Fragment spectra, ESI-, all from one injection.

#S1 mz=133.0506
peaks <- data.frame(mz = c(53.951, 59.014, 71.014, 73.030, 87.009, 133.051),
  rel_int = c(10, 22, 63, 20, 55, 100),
  ann = c(NA, "C2H3O2- loss of C3H6O2", "C3H3O2- loss of C2H6O2", "C3H5O2- loss of C2H4O2", "C3H3O3- loss of C2H6O", "precursor"))
Interpretation: The ion is C5H9O4-. RT 366 s. Energy setting: 40.

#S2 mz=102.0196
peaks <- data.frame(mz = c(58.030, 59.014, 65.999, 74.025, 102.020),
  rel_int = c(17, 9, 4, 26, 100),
  ann = c("C2H4NO- loss of CO2", "C2H3O2- loss of HNCO", "C3NO- loss of 2 H2O", "C2H4NO2- loss of CO", "precursor"))
Interpretation: Likely formula C3H5NO3 ([M-H]-, ion C3H4NO3-). Likely class: Carboxylic acids and derivatives. RT 401 s. Energy setting: 40.
Chance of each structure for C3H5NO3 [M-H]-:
  N-formylglycine, O=CNCC(=O)O 22%
  N-formyl-N-hydroxyacetamide, CC(=O)N(O)C=O 4%
  N-formyl-2-hydroxyacetamide, O=CNC(=O)CO 4%
  not listed 70%

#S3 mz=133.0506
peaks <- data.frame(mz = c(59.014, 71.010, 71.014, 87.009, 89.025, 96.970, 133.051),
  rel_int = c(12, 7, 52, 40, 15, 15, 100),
  ann = c("C2H3O2- loss of C3H6O2", NA, "C3H3O2- loss of C2H6O2", "C3H3O3- loss of C2H6O", "C3H5O3- loss of C2H4O", NA, "precursor"))
Interpretation: The ion is C5H9O4-. RT 387 s. Energy setting: 40.

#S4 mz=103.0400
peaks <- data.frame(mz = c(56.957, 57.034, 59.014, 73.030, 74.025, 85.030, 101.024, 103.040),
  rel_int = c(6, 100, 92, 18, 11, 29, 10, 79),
  ann = c(NA, "C3H5O- loss of CH2O2", "C2H3O2- loss of C2H4O", "C3H5O2- loss of CH2O", NA, "C4H5O2- loss of H2O", NA, "precursor"))
Interpretation: The ion is C4H7O3-. RT 379 s. Energy setting: 40.

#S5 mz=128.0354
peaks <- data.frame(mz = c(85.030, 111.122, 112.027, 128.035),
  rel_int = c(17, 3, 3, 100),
  ann = c("C4H5O2- loss of HNCO", NA, NA, "precursor"))
Interpretation: The ion is C5H6NO3-. RT 273 s. Energy setting: 40.

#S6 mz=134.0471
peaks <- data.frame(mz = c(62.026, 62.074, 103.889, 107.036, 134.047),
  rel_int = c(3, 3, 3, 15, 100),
  ann = c(NA, NA, NA, "C4H3N4- loss of HCN", "precursor"))
Interpretation: The ion is C5H4N5-. RT 342 s. Energy setting: 40.

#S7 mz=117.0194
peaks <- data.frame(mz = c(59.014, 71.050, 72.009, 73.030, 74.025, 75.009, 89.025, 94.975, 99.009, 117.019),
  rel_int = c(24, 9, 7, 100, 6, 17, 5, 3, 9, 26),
  ann = c("C2H3O2- loss of C2H2O2", NA, NA, "C3H5O2- loss of CO2", NA, "C2H3O3- loss of C2H2O", "C3H5O3- loss of CO", NA, "C4H3O3- loss of H2O", "precursor"))
Interpretation: The ion is C4H5O4-. RT 160 s. Energy setting: 40.

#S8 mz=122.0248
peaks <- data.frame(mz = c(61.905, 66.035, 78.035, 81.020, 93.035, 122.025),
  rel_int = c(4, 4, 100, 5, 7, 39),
  ann = c(NA, "C4H4N- loss of C2O2", "C5H4N- loss of CO2", NA, NA, "precursor"))
Interpretation: Likely formula C6H5NO2 ([M-H]-, ion C6H4NO2-). RT 166 s. Energy setting: 40.
Chance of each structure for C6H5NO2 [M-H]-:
  nicotinic acid, O=C(O)c1cccnc1 30%
  Isonicotinic acid, O=C(O)c1ccncc1 20%
  not listed 50%

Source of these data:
Sample origin: Mus musculus
Acquired on: Thermo Q Exactive Orbitrap
Study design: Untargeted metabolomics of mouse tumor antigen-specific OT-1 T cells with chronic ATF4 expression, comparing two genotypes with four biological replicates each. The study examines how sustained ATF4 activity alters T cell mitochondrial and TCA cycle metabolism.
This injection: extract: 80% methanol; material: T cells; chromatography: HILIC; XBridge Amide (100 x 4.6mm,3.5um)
